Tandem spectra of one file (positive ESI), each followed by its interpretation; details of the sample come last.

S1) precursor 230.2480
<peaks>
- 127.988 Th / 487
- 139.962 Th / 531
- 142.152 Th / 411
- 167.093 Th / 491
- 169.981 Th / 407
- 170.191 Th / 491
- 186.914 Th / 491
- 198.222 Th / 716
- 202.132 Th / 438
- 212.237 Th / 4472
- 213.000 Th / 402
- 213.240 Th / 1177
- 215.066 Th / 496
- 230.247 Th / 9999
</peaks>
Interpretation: Ion formula C14H32NO+; adduct and structure open. tR 342 s.
Annotated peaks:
230.247 C14H32NO+ (precursor)
212.237 C14H30N+ loss of H2O
198.222 C13H28N+ loss of CH4O
170.191 C11H24N+ loss of C3H8O

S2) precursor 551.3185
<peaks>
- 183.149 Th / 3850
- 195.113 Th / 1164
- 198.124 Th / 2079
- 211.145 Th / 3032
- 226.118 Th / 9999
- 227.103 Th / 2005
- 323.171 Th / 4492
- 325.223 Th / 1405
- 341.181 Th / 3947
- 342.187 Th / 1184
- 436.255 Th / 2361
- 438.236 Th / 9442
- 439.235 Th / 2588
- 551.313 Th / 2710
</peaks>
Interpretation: C26H43N6O7+; most likely C26H42N6O7 as [M+H]+. No structure assigned. tR 150 s.
Annotated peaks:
551.313 C26H43N6O7+ (precursor)
439.235 C24H31N4O4+
438.236 C20H32N5O6+
436.255 C21H34N5O5+
341.181 C15H25N4O5+
323.171 C15H23N4O4+
226.118 C10H16N3O3+
211.145 C11H19N2O2+
198.124 C9H16N3O2+
195.113 C10H15N2O2+
Structure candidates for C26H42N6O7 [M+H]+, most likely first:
CCC(C)C(N)C(=O)N1CCCC1C(=O)N1CCCC1C(=O)NC(CCC(N)=O)C(=O)N1CCCC1C(=O)O (in silico) (0.08)
CC(C)CC(N)C(=O)N1CCCC1C(=O)N1CCCC1C(=O)NC(CCC(N)=O)C(=O)N1CCCC1C(=O)O (in silico) (0.04)
other (0.88)

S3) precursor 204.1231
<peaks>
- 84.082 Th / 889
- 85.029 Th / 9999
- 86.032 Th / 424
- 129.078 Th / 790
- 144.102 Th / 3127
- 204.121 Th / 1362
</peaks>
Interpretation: Ion formula C9H18NO4+; adduct and structure open. tR 15 s.
Annotated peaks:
204.121 C9H18NO4+ (precursor)
144.102 C7H14NO2+ loss of C2H4O2
85.029 C4H5O2+

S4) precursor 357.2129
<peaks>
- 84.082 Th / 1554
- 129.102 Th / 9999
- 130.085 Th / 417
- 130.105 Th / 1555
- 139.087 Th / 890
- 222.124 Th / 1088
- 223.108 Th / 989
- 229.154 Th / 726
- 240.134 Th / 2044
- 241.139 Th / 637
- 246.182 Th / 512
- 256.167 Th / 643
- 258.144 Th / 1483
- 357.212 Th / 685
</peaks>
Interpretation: Ion formula C16H29N4O5+; adduct and structure open. tR 38 s.
Annotated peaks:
357.212 C16H29N4O5+ (precursor)
258.144 C11H20N3O4+ loss of C5H9NO
246.182 C11H24N3O3+
240.134 C11H18N3O3+
229.154 C11H21N2O3+
223.108 C11H15N2O3+
222.124 C11H16N3O2+
139.087 C7H11N2O+
129.102 C6H13N2O+
84.082 C5H10N+

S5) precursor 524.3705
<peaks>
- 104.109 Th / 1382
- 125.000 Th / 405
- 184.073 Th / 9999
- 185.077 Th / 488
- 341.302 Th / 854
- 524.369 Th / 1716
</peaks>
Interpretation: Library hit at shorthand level: LPC 18:0 | C26H54NO7P | [M+H]+. The spectrum gives chain length, not branching or attachment site. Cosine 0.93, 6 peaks. tR 428 s.
Annotated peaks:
524.369 C26H55NO7P+ (precursor)
184.073 C5H15NO4P+
125.000 C2H6O4P+

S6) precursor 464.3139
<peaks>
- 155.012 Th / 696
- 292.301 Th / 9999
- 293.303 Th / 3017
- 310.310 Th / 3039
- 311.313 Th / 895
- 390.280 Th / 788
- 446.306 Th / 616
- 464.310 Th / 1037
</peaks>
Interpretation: LPE O-18:2, C23H46NO6P, [M+H]+ (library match). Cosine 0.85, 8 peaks. tR 408 s.
Annotated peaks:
464.310 C23H47NO6P+ (precursor)
446.306 C23H45NO5P+ loss of H2O
310.310 C20H40NO+
292.301 C20H38N+

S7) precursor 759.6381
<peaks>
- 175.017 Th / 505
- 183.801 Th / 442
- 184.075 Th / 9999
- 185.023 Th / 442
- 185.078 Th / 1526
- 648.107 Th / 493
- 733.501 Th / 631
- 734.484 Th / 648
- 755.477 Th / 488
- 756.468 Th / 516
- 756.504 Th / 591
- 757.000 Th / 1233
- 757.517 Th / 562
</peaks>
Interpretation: C43H88N2O6P+; most likely C43H87N2O6P as [M+H]+. No structure assigned. tR 591 s.
Annotated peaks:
184.075 C12H10NO+

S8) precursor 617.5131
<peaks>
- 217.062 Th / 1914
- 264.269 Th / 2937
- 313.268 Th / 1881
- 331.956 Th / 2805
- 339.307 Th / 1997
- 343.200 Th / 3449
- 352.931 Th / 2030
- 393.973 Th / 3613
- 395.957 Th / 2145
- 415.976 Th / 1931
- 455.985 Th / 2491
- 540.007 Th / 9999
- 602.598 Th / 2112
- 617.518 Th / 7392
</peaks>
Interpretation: Unknown. tR 481 s.

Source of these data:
Species: Homo sapiens
Instrument: maXis
Sample metadata: clinical group: healthy; extract: methanol-water (4:1); material: breast milk; method: positive ESI, C18 RP-UPLC, maXis Impact, 5 uL injection
Repository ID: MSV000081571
